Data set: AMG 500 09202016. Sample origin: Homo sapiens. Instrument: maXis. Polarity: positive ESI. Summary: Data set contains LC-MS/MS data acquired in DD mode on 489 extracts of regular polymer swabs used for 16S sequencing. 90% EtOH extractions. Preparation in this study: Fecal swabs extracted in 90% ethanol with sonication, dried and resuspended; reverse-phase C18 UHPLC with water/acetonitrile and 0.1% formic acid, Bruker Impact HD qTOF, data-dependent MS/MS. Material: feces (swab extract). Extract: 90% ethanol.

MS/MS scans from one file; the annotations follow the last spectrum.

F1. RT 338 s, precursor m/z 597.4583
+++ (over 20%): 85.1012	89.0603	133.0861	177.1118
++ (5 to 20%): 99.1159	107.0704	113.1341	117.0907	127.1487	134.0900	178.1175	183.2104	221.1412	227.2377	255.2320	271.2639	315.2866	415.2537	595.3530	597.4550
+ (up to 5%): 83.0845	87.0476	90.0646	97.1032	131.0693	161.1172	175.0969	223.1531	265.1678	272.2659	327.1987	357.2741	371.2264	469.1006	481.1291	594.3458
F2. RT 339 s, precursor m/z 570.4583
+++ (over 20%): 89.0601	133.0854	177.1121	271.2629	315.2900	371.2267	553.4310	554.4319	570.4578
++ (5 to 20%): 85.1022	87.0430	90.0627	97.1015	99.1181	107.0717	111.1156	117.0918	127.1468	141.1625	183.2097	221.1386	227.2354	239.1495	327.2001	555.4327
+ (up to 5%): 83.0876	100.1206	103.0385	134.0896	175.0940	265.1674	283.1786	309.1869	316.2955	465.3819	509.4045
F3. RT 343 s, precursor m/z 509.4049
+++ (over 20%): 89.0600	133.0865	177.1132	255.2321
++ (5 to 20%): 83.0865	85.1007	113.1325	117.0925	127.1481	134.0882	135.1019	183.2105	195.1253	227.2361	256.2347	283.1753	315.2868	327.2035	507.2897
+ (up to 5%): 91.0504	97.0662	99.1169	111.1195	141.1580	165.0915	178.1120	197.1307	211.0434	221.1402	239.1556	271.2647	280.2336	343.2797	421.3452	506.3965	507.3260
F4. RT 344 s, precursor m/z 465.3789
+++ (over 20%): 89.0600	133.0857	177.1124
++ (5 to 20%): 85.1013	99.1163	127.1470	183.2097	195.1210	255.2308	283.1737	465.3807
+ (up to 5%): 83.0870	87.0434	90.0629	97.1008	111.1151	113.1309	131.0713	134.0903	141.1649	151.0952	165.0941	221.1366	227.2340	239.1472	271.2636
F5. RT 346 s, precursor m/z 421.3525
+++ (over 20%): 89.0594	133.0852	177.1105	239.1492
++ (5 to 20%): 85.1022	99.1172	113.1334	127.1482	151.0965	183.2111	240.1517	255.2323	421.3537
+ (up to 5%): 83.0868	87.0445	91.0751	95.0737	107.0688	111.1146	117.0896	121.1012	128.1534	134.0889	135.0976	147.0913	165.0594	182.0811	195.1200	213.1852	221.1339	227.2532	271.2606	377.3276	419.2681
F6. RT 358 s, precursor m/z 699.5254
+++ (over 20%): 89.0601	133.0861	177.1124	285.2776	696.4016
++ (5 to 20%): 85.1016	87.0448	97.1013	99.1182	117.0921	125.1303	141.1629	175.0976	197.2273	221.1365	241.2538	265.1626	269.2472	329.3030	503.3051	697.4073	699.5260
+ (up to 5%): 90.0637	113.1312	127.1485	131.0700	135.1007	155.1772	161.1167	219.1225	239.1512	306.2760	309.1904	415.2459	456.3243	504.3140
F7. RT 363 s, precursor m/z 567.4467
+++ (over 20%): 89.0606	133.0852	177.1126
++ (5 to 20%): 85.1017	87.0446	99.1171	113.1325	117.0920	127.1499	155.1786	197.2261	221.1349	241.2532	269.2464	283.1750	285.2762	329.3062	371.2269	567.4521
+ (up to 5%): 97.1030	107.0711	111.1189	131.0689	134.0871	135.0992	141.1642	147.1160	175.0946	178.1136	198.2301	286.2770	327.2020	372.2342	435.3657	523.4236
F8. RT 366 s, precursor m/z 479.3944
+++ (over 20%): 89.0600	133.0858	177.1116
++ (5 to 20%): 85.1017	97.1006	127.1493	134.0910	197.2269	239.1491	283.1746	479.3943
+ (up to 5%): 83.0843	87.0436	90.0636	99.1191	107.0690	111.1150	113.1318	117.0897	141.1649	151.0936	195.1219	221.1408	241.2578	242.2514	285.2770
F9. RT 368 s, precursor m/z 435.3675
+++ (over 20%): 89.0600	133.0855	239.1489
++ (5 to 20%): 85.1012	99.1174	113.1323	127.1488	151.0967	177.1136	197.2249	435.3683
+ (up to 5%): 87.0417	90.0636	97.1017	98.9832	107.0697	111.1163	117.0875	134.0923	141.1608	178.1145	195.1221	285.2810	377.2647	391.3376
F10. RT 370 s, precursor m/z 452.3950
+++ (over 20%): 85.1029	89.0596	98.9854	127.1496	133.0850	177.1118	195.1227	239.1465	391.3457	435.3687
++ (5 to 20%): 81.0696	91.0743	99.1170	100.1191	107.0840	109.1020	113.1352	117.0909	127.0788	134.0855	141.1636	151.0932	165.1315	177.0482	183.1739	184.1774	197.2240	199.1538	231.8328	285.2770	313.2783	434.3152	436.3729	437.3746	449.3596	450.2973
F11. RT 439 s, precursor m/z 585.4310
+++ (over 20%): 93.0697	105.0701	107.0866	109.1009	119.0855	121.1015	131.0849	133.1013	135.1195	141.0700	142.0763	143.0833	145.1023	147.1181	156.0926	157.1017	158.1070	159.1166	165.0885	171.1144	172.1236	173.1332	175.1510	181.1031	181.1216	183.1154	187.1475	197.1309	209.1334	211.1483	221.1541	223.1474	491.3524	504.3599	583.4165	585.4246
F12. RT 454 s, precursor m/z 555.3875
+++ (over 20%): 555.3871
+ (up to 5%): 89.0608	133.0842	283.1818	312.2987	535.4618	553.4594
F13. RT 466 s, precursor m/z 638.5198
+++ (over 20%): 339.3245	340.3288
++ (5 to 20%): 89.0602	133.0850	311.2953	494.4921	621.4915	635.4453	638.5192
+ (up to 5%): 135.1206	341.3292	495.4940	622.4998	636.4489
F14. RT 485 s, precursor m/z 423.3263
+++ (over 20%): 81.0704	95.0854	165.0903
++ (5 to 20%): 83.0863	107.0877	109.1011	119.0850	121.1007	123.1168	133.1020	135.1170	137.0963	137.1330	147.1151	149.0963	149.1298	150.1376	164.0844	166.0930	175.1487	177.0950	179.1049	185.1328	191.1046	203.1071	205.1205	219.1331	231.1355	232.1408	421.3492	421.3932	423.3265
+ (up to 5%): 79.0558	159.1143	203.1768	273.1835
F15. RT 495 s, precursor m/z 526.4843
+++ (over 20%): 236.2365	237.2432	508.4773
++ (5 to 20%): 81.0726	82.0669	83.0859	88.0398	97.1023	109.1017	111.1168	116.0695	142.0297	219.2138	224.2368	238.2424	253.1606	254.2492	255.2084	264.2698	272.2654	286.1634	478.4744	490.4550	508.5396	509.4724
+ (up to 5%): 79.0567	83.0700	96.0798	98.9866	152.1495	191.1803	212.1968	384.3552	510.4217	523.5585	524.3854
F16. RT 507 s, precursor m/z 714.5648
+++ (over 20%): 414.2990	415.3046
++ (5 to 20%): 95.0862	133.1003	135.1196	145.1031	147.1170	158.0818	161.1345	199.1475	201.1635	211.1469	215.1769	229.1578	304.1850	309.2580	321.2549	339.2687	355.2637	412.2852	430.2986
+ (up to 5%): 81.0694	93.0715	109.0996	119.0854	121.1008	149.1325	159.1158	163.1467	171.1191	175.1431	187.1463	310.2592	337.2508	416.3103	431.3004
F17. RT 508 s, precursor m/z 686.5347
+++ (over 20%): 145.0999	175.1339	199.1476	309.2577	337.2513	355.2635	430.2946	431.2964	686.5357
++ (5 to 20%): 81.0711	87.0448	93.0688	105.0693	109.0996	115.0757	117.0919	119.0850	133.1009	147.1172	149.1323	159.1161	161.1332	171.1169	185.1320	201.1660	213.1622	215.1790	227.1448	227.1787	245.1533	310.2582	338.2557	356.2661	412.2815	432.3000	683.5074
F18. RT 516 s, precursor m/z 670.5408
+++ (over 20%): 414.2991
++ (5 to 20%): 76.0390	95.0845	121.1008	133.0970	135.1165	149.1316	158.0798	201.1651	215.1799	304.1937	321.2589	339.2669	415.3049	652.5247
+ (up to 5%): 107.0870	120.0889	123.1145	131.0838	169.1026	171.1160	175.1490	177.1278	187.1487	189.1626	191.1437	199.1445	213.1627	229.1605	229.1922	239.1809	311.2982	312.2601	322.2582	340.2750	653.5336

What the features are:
F1 (597.4583): Ion C31H65O10+, likely [M+H]+ of C31H64O10; structure open. Likely class: Organooxygen compounds.
Chance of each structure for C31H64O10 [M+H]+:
  CCCCCCCCCCCCCOCCOCCOCCOCCOCCOCCOCCOCCOCCO: 0.13
  CC(C)CCCCCCCCCCOCCOCCOCCOCCOCCOCCOCCOCCOCCO: 0.04
  CCCCCCCCCCC(C)COCCOCCOCCOCCOCCOCCOCCOCCOCCO: 0.03
  not listed: 0.80
F2 (570.4583): Main product ions: 553.4310 C29H61O9+, 133.0854 C6H13O3+, 89.0601 C4H9O2+. Ion C29H64NO9+, likely [M+NH4]+ of C29H60O9; structure open.
Chance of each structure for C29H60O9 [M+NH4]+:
  CCCCCCCCCCCCCOCCOCCOCCOCCOCCOCCOCCOCCO: 0.33
  CC(C)CCCCCCCCCCOCCOCCOCCOCCOCCOCCOCCOCCO: 0.07
  not listed: 0.60
F3 (509.4049): Ion C27H57O8+, likely [M+H]+ of C27H56O8; structure open. Likely class: Organooxygen compounds.
Chance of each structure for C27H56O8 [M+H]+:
  CCCCCCCCCCCCCOCCOCCOCCOCCOCCOCCOCCO: 0.20
  CC(C)CCCCCCCCCCOCCOCCOCCOCCOCCOCCOCCO: 0.05
  not listed: 0.75
F4 (465.3789): Ion C25H53O7+, likely [M+H]+ of C25H52O7; structure open.
Chance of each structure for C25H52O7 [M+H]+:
  CCCCCCCCCCCCCOCCOCCOCCOCCOCCOCCO: 0.30
  CC(C)CCCCCCCCCCOCCOCCOCCOCCOCCOCCO: 0.05
  not listed: 0.65
F5 (421.3525): Ion C23H49O6+, likely [M+H]+ of C23H48O6; structure open.
Chance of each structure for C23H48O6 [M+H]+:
  2-[2-[2-[2-(2-tridecoxyethoxy)ethoxy]ethoxy]ethoxy]ethanol, CCCCCCCCCCCCCOCCOCCOCCOCCOCCO: 0.46
  CC(C)CC(C)CC(C)CC(C)COCCOCCOCCOCCOCCO: 0.04
  CC(C)CC(C)CCCC(C)CCOCCOCCOCCOCCOCCO: 0.03
  not listed: 0.47
F6 (699.5254): Ion C36H75O12+, likely [M+H]+ of C36H74O12; structure open.
Chance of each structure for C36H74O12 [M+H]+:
  CCCCCCCCCCCCCCOCCOCCOCCOCCOCCOCCOCCOCCOCCOCCOCCO: 0.47
  not listed: 0.53
F7 (567.4467): Fragments: 177.1126 C8H17O4+, 133.0852 C6H13O3+, 89.0606 C4H9O2+. Ion C30H63O9+, likely [M+H]+ of C30H62O9; structure open.
Chance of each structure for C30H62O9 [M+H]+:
  CCCCCCCCCCCCCCOCCOCCOCCOCCOCCOCCOCCOCCO: 0.49
  not listed: 0.51
F8 (479.3944): Ion C26H55O7+, likely [M+H]+ of C26H54O7; structure open.
Chance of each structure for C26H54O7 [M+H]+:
  3,6,9,12,15,18-Hexaoxadotriacontan-1-ol, CCCCCCCCCCCCCCOCCOCCOCCOCCOCCOCCO: 0.47
  not listed: 0.53
F9 (435.3675): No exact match. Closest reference: Laureth-5, CCCCCCCCCCCCOCCOCCOCCOCCOCCO ([M+H]+ 407.3367), shifted by +28.0313 (+C2H4). 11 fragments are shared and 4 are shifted. That gives C24H50O6 ([M+H]+). Probably C2H4 more (chain two carbons longer, or two methyls); the site is not known. The scaffold is a hypothesis. Possibly an in-source product of F10.
F10 (452.3950): Ion formula C24H54NO6+; adduct and structure open. This ion alone may not settle the call.
F11 (585.4310): Formula only (level 4): C40H56O3, [M+H]+.
F12 (555.3875): No annotation.
F13 (638.5198): Ion C34H72NO9+, likely [M+NH4]+ of C34H68O9; structure open.
Chance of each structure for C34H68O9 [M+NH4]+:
  CCCCCCCCCCCCCCCCCCCC(=O)OCCOCCOCCOCCOCCOCCOCCO (in silico): 0.18
  CCCCCCCCC=CCCCCCCCCOCCOCCOCCOCCOCCOCCOCCOCCO: 0.07
  not listed: 0.75
F14 (423.3263): Ion formula C29H43O2+; adduct and structure open. Likely class: Prenol lipids.
Chance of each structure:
  Vatiquinone, CC(C)=CCCC(C)=CCCC(C)=CCCC(C)(O)CCC1=C(C)C(=O)C(C)=C(C)C1=O as [M+H-H2O]+: 0.30
  CC(C)=CCCC(C)=CC=CC(C)=CCCC1(C)CCc2c(C)c(O)c(C)c(C)c2O1 as [M+H]+: 0.10
  not listed: 0.60
F15 (526.4843): Ion formula C32H64NO4+; adduct and structure open.
F16 (714.5648): Ion C44H76NO6+, likely [M+H]+ of C44H75NO6; structure open. Likely class: Steroids and steroid derivatives.
Chance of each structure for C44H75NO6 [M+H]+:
  CCCCCCCCC=CCCCCCCCC(=O)OC1CCC2(C)C(CCC3C2CC(O)C2(C)C(C(C)CCC(=O)NCC(=O)O)CCC32)C1 (in silico): 0.10
  CCCCCCCCC=CCCCCCCCC(=O)OC1CC2C(CCC3CC(O)CCC32C)C2CCC(C(C)CCC(=O)NCC(=O)O)C12C (in silico): 0.03
  not listed: 0.87
F17 (686.5347): Ion C42H72NO6+, likely [M+H]+ of C42H71NO6; structure open.
Chance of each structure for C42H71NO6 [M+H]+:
  CCCCCCCCCCCCCCCC(=O)OC1CCC2(C)C(CCC3C2CC(=O)C2(C)C(C(C)CCC(=O)NCC(=O)O)CCC32)C1 (in silico): 0.21
  not listed: 0.79
F18 (670.5408): Ion formula C42H72NO5+; adduct and structure open. Likely class: Steroids and steroid derivatives.
